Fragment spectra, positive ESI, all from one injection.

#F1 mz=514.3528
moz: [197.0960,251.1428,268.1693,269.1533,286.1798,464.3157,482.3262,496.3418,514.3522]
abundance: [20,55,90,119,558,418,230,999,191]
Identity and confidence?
Ion formula C31H48NO5+; adduct and structure open. RT = 14.4 min.
Annotated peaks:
  251.1428 C18H19O+
  268.1693 C18H22NO+
  269.1533 C18H21O2+
  286.1798 C18H24NO2+
  464.3157 C30H42NO3+ (CH6O2 lost)
  482.3262 C30H44NO4+ (CH4O lost)
  496.3418 C31H46NO4+ (H2O lost)
  514.3522 C31H48NO5+ (precursor)

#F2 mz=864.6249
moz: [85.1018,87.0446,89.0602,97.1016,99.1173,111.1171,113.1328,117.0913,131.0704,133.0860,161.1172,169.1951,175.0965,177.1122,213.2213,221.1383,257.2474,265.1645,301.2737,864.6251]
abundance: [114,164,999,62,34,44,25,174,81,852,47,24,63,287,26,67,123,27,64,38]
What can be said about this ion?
C42H90NO16+; most likely C42H86O16 as [M+NH4]+. No structure assigned. Class: Organooxygen compounds. RT = 15.1 min.
Candidates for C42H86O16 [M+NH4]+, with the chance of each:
  CCCCCCCCCCCCOCCOCCOCCOCCOCCOCCOCCOCCOCCOCCOCCOCCOCCOCCOCCO, p=0.30
  none of these, p=0.70
Annotated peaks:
  85.1018 C6H13+
  87.0446 C4H7O2+
  89.0602 C4H9O2+
  97.1016 C7H13+
  111.1171 C8H15+
  117.0913 C6H13O2+
  131.0704 C6H11O3+
  133.0860 C6H13O3+
  161.1172 C8H17O3+
  175.0965 C8H15O4+
  177.1122 C8H17O4+
  221.1383 C10H21O5+
  257.2474 C16H33O2+
  301.2737 C18H37O3+
  864.6251 C42H90NO16+ (precursor)

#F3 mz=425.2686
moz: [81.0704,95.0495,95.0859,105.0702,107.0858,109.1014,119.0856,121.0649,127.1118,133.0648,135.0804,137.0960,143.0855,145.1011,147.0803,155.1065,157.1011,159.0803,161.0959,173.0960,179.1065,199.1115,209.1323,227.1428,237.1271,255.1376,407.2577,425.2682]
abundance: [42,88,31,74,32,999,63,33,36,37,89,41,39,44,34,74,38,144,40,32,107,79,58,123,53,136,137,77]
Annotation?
Ion formula C27H37O4+; adduct and structure open. Class: Prenol lipids. RT = 14.2 min.
Annotated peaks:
  81.0704 C6H9+
  95.0495 C6H7O+
  105.0702 C8H9+
  109.1014 C8H13+
  119.0856 C9H11+
  135.0804 C9H11O+
  137.0960 C9H13O+
  145.1011 C11H13+
  155.1065 C9H15O2+
  159.0803 C11H11O+
  179.1065 C11H15O2+
  199.1115 C14H15O+
  209.1323 C16H17+
  227.1428 C16H19O+
  237.1271 C17H17O+
  255.1376 C17H19O2+
  407.2577 C27H35O3+ (H2O lost)
  425.2682 C27H37O4+ (precursor)

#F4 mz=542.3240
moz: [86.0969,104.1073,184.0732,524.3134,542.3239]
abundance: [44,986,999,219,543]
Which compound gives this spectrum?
Lipid: LPC 20:5 (C28H48NO7P, [M+H]+). RT = 13.4 min.
Annotated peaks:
  86.0969 C5H12N+
  104.1073 C5H14NO+
  184.0732 C5H15NO4P+
  524.3134 C28H47NO6P+ (H2O lost)
  542.3239 C28H49NO7P+ (precursor)

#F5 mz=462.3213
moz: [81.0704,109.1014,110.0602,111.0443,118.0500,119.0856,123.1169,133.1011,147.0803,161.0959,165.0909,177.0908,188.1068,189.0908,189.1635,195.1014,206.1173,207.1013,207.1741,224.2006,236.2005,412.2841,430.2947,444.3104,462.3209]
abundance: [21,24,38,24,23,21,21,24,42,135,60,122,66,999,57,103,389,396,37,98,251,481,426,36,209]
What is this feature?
Ion formula C27H44NO5+; adduct and structure open. RT = 14.6 min.
Annotated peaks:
  147.0803 C10H11O+
  161.0959 C11H13O+
  165.0909 C10H13O2+
  177.0908 C11H13O2+
  188.1068 C12H14NO+
  189.0908 C12H13O2+
  189.1635 C14H21+
  195.1014 C11H15O3+
  206.1173 C12H16NO2+
  207.1013 C12H15O3+
  224.2006 C14H26NO+
  236.2005 C15H26NO+
  412.2841 C26H38NO3+ (CH6O2 lost)
  430.2947 C26H40NO4+ (CH4O lost)
  462.3209 C27H44NO5+ (precursor)

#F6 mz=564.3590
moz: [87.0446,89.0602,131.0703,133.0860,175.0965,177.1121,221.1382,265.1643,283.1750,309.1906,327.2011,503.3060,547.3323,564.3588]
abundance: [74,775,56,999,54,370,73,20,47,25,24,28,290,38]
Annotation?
[M+NH4]+, C24H50O13, OCCOCCOCCOCCOCCOCCOCCOCCOCCOCCOCCOCCO, dodecaethylene glycol [level 2]. (Organooxygen compounds). RT = 5.4 min.
Annotated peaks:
  87.0446 C4H7O2+
  89.0602 C4H9O2+ (piece *CCOCCO)
  131.0703 C6H11O3+
  133.0860 C6H13O3+ (piece *CCOCCOCCO)
  175.0965 C8H15O4+
  177.1121 C8H17O4+ (piece *CCOCCOCCOCCO)
  221.1382 C10H21O5+ (piece *CCOCCOCCOCCOCCO)
  265.1643 C12H25O6+ (piece *CCOCCOCCOCCOCCOCCO)
  309.1906 C14H29O7+ (piece *CCOCCOCCOCCOCCOCCOCCO)
  503.3060 C22H47O12+ (piece *OCCOCCOCCOCCOCCOCCOCCOCCOCCOCCOCCO)
  547.3323 C24H51O13+ (NH3 lost)
  564.3588 C24H54NO13+ (precursor)

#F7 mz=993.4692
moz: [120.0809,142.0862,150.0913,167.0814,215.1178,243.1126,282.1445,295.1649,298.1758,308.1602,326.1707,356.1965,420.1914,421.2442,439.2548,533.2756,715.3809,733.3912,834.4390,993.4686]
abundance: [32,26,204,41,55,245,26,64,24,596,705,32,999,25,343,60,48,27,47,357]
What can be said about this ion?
Not annotated. RT = 10.7 min

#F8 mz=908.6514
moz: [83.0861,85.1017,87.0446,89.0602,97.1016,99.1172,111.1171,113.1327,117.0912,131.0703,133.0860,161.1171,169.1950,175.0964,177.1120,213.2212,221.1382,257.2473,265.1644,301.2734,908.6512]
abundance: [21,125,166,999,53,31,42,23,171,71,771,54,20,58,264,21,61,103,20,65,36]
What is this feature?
C44H94NO17+; most likely C44H90O17 as [M+NH4]+. No structure assigned. Class: Organooxygen compounds. RT = 15.0 min.
Candidates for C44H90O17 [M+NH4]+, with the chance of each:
  CCCCCCCCCCCCOCCOCCOCCOCCOCCOCCOCCOCCOCCOCCOCCOCCOCCOCCOCCOCCO, p=0.30
  none of these, p=0.70
Annotated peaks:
  85.1017 C6H13+
  87.0446 C4H7O2+
  89.0602 C4H9O2+
  97.1016 C7H13+
  111.1171 C8H15+
  117.0912 C6H13O2+
  131.0703 C6H11O3+
  133.0860 C6H13O3+
  161.1171 C8H17O3+
  175.0964 C8H15O4+
  177.1120 C8H17O4+
  221.1382 C10H21O5+
  257.2473 C16H33O2+
  301.2734 C18H37O3+
  908.6512 C44H94NO17+ (precursor)

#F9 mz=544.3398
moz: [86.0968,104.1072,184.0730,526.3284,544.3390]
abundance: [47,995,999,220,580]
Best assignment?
[M+H]+ of LPC 20:4, C28H50NO7P (rule-based lipid annotation). RT = 14.0 min.
Annotated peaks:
  86.0968 C5H12N+
  104.1072 C5H14NO+
  184.0730 C5H15NO4P+
  526.3284 C28H49NO6P+ (H2O lost)
  544.3390 C28H51NO7P+ (precursor)

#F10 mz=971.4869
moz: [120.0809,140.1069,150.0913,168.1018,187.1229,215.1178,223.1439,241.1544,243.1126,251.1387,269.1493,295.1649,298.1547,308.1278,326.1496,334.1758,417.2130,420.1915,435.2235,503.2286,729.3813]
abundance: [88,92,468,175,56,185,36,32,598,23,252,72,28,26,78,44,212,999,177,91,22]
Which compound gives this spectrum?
Ion formula C50H67N8O12+; adduct and structure open. Class: Peptidomimetics. RT = 10.1 min.
Annotated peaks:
  120.0809 C8H10N+
  140.1069 C8H14NO+
  150.0913 C9H12NO+
  168.1018 C9H14NO2+
  187.1229 C12H15N2+
  215.1178 C13H15N2O+
  243.1126 C14H15N2O2+
  269.1493 C13H21N2O4+
  295.1649 C15H23N2O4+
  326.1496 C18H20N3O3+
  334.1758 C17H24N3O4+
  420.1915 C24H26N3O4+

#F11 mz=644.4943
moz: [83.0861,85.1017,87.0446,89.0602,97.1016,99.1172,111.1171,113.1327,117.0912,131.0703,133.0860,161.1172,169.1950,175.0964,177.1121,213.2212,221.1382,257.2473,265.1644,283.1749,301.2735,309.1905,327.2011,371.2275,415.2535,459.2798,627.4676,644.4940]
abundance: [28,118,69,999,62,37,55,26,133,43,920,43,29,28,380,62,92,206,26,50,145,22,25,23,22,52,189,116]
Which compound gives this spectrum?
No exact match. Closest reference: Polidocanol, CCCCCCCCCCCCOCCOCCOCCOCCOCCOCCOCCOCCOCCO ([M+NH4]+ 600.4681), shifted by +44.0262 (+C2H4O). 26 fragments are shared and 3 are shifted. Likely C32H66O11, observed as [M+NH4]+. Treat the relationship as a lead only. RT = 8.9 min.
Annotated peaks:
  83.0861 C6H11+
  85.1017 C6H13+
  87.0446 C4H7O2+
  89.0602 C4H9O2+
  97.1016 C7H13+
  99.1172 C7H15+
  111.1171 C8H15+
  113.1327 C8H17+
  117.0912 C6H13O2+
  131.0703 C6H11O3+
  133.0860 C6H13O3+
  161.1172 C8H17O3+
  169.1950 C12H25+
  175.0964 C8H15O4+
  177.1121 C8H17O4+
  213.2212 C14H29O+
  221.1382 C10H21O5+
  257.2473 C16H33O2+
  265.1644 C12H25O6+
  283.1749 C12H27O7+
  301.2735 C18H37O3+
  309.1905 C14H29O7+
  327.2011 C14H31O8+
  371.2275 C16H35O9+
  415.2535 C18H39O10+
  459.2798 C20H43O11+
  627.4676 C32H67O11+ (NH3 lost)
  644.4940 C32H70NO11+ (precursor)

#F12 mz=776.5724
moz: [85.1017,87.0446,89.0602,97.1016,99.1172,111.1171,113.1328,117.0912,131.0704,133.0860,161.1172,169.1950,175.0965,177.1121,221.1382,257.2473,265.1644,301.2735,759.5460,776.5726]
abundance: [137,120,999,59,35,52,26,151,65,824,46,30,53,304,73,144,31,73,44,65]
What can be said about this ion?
C38H82NO14+; most likely C38H78O14 as [M+NH4]+. No structure assigned. Class: Organooxygen compounds. RT = 15.1 min.
Candidates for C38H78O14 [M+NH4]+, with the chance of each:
  CCCCCCCCCCCCOCCOCCOCCOCCOCCOCCOCCOCCOCCOCCOCCOCCOCCO, p=0.30
  none of these, p=0.70
Annotated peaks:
  85.1017 C6H13+
  87.0446 C4H7O2+
  89.0602 C4H9O2+
  97.1016 C7H13+
  111.1171 C8H15+
  117.0912 C6H13O2+
  131.0704 C6H11O3+
  133.0860 C6H13O3+
  161.1172 C8H17O3+
  175.0965 C8H15O4+
  177.1121 C8H17O4+
  221.1382 C10H21O5+
  257.2473 C16H33O2+
  301.2735 C18H37O3+
  759.5460 C38H79O14+ (NH3 lost)
  776.5726 C38H82NO14+ (precursor)

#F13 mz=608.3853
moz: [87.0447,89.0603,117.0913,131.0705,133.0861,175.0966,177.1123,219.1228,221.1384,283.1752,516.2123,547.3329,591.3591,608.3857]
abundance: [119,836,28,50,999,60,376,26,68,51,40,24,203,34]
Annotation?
C26H54O14, seen as [M+NH4]+; assigned to HO-PEG13-OH, OCCOCCOCCOCCOCCOCCOCCOCCOCCOCCOCCOCCOCCO. Class: Organooxygen compounds. RT = 5.7 min.
Candidates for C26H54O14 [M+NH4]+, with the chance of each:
  HO-PEG13-OH, OCCOCCOCCOCCOCCOCCOCCOCCOCCOCCOCCOCCOCCO, p=0.95
  none of these, p=0.05
Annotated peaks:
  87.0447 C4H7O2+
  89.0603 C4H9O2+ (piece *CCOCCO)
  131.0705 C6H11O3+
  133.0861 C6H13O3+ (piece *CCOCCOCCO)
  175.0966 C8H15O4+
  177.1123 C8H17O4+ (piece *CCOCCOCCOCCO)
  221.1384 C10H21O5+ (piece *CCOCCOCCOCCOCCO)
  283.1752 C12H27O7+ (piece *OCCOCCOCCOCCOCCOCCO)
  591.3591 C26H55O14+ (NH3 lost)
  608.3857 C26H58NO14+ (precursor)

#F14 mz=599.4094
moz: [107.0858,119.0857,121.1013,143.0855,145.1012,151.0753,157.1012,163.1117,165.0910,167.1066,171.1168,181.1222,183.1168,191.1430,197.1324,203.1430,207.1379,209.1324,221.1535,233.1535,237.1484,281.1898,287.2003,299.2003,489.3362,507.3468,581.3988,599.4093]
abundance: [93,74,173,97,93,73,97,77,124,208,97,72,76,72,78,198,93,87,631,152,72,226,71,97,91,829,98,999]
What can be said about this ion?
Ion formula C40H55O4+; adduct and structure open. Class: Prenol lipids. RT = 13.5 min.
Annotated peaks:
  107.0858 C8H11+
  119.0857 C9H11+
  121.1013 C9H13+
  143.0855 C11H11+
  145.1012 C11H13+
  151.0753 C9H11O2+
  157.1012 C12H13+
  163.1117 C11H15O+
  165.0910 C10H13O2+
  167.1066 C10H15O2+
  171.1168 C13H15+
  181.1222 C11H17O2+
  183.1168 C14H15+
  191.1430 C13H19O+
  197.1324 C15H17+
  203.1430 C14H19O+
  207.1379 C13H19O2+
  209.1324 C16H17+
  221.1535 C14H21O2+
  233.1535 C15H21O2+
  237.1484 C14H21O3+
  281.1898 C20H25O+
  287.2003 C19H27O2+
  299.2003 C20H27O2+
  489.3362 C33H45O3+
  507.3468 C33H47O4+ (C7H8 lost)
  581.3988 C40H53O3+ (H2O lost)
  599.4093 C40H55O4+ (precursor)

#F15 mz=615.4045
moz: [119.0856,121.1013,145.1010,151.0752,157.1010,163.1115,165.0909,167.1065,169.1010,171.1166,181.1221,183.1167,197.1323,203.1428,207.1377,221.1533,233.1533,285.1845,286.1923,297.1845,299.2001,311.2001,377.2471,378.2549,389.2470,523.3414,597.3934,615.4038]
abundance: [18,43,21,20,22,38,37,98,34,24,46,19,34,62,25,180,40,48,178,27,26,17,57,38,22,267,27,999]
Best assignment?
Ion formula probably C40H55O5+. RT = 11.2 min.
Annotated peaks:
  119.0856 C9H11+
  121.1013 C9H13+
  145.1010 C11H13+
  151.0752 C9H11O2+
  157.1010 C12H13+
  163.1115 C11H15O+
  165.0909 C10H13O2+
  167.1065 C10H15O2+
  169.1010 C13H13+
  171.1166 C13H15+
  181.1221 C11H17O2+
  183.1167 C14H15+
  197.1323 C15H17+
  203.1428 C14H19O+
  207.1377 C13H19O2+
  221.1533 C14H21O2+
  233.1533 C15H21O2+
  285.1845 C19H25O2+
  286.1923 C19H26O2+•
  297.1845 C20H25O2+
  299.2001 C20H27O2+
  311.2001 C21H27O2+
  377.2471 C26H33O2+
  378.2549 C26H34O2+•
  389.2470 C27H33O2+
  523.3414 C33H47O5+ (C7H8 lost)
  597.3934 C40H53O4+ (H2O lost)
  615.4038 C40H55O5+ (precursor)

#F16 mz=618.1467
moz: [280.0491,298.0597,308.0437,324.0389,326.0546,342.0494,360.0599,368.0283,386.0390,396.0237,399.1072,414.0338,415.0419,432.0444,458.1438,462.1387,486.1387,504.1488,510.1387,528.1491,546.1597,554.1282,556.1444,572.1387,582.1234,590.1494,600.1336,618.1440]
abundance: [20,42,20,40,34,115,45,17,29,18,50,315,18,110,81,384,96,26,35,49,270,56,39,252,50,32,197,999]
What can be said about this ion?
Precursor ion composition C28H19F3N9O5+; no structure assigned. RT = 1.0 min.
Annotated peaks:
  399.1072 C20H14F3N4O2+
  504.1488 C27H16F2N9+
  528.1491 C26H17F3N9O+ (C2H2O4 lost)
  546.1597 C26H19F3N9O2+ (C2O3 lost)
  554.1282 C24H17F3N8O5+•
  556.1444 C27H17F3N9O2+ (CH2O3 lost)
  572.1387 C27H17F3N9O3+ (CH2O2 lost)
  582.1234 C28H15F3N9O3+ (2 H2O lost)
  590.1494 C27H19F3N9O4+ (CO lost)
  600.1336 C28H17F3N9O4+ (H2O lost)
  618.1440 C28H19F3N9O5+ (precursor)

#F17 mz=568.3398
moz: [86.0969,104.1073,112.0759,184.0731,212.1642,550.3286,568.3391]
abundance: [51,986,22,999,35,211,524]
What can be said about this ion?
Fragments are those of a lysophosphatidylcholine. Mass fits LPC 22:6, C30H50NO7P, as [M+H]+. RT = 14.0 min.
Annotated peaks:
  86.0969 C5H12N+
  104.1073 C5H14NO+
  184.0731 C5H15NO4P+
  550.3286 C30H49NO6P+ (H2O lost)
  568.3391 C30H51NO7P+ (precursor)

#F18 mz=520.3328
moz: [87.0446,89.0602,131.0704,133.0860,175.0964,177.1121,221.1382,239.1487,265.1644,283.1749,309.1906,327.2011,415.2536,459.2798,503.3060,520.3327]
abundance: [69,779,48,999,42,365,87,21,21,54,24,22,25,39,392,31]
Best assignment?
C22H46O12, [M+NH4]+: undecaethylene glycol or an isomer (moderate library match). C(COCCO)OCCOCCOCCOCCOCCOCCOCCOCCOCCO. Belongs to Organic oxygen compounds > Organooxygen compounds. RT = 5.1 min.
Annotated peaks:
  87.0446 C4H7O2+
  89.0602 C4H9O2+
  131.0704 C6H11O3+
  133.0860 C6H13O3+
  175.0964 C8H15O4+
  177.1121 C8H17O4+
  221.1382 C10H21O5+
  503.3060 C22H47O12+ (NH3 lost)
  520.3327 C22H50NO12+ (precursor)

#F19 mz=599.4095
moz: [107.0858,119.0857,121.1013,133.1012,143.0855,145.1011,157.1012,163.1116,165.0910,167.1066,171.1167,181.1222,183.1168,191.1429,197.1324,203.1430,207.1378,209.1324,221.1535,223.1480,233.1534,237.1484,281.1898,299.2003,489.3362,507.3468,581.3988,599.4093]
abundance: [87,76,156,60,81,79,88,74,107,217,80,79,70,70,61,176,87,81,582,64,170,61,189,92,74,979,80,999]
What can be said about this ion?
Ion formula C40H55O4+; adduct and structure open. Class: Prenol lipids. RT = 13.0 min.
Annotated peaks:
  107.0858 C8H11+
  119.0857 C9H11+
  121.1013 C9H13+
  133.1012 C10H13+
  143.0855 C11H11+
  145.1011 C11H13+
  157.1012 C12H13+
  163.1116 C11H15O+
  165.0910 C10H13O2+
  167.1066 C10H15O2+
  171.1167 C13H15+
  181.1222 C11H17O2+
  183.1168 C14H15+
  191.1429 C13H19O+
  197.1324 C15H17+
  203.1430 C14H19O+
  207.1378 C13H19O2+
  209.1324 C16H17+
  221.1535 C14H21O2+
  223.1480 C17H19+
  233.1534 C15H21O2+
  237.1484 C14H21O3+
  281.1898 C20H25O+
  299.2003 C20H27O2+
  489.3362 C33H45O3+
  507.3468 C33H47O4+ (C7H8 lost)
  581.3988 C40H53O3+ (H2O lost)
  599.4093 C40H55O4+ (precursor)

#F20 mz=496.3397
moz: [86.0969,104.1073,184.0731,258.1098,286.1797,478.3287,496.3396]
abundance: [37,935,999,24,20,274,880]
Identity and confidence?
lysophosphatidylcholine; LPC 16:0; C24H50NO7P; [M+H]+. The spectrum gives chain length, not branching or attachment site. RT = 14.4 min.
Annotated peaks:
  104.1073 C5H14NO+
  184.0731 C5H15NO4P+
  478.3287 C24H49NO6P+ (H2O lost)
  496.3396 C24H51NO7P+ (precursor)

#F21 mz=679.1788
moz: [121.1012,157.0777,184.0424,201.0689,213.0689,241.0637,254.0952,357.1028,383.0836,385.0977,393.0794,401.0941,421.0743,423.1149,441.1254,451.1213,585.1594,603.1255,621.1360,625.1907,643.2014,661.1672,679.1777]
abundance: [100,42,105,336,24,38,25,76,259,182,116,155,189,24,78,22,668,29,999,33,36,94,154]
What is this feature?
Formula only (level 4): C32H26ClF3N8O4, [M+H]+. RT = 14.0 min.
Annotated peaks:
  121.1012 C9H13+
  585.1594 C29H20F3N8O3+ (C3H7ClO lost)
  621.1360 C29H21ClF3N8O3+ (C3H6O lost)
  661.1672 C32H25ClF3N8O3+ (H2O lost)
  679.1777 C32H27ClF3N8O4+ (precursor)

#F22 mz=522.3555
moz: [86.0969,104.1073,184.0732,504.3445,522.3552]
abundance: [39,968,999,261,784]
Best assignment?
LPC 18:1, C26H52NO7P, [M+H]+; lysophosphatidylcholine by its class-specific fragments. RT = 14.5 min.
Annotated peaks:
  104.1073 C5H14NO+
  184.0732 C5H15NO4P+
  504.3445 C26H51NO6P+ (H2O lost)
  522.3552 C26H53NO7P+ (precursor)

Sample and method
Organism: Cyanobacteria
Acquired on: Q Exactive
Preparation in this study: Crude extract, SPE fractions and purified compound analysed by UHR-MS/MS on a Q Exactive at 140k resolution.
Sample metadata: method: Q Exactive, 140k resolution
Data set: MS/MS screening of Rivulariapeptolide Extracts
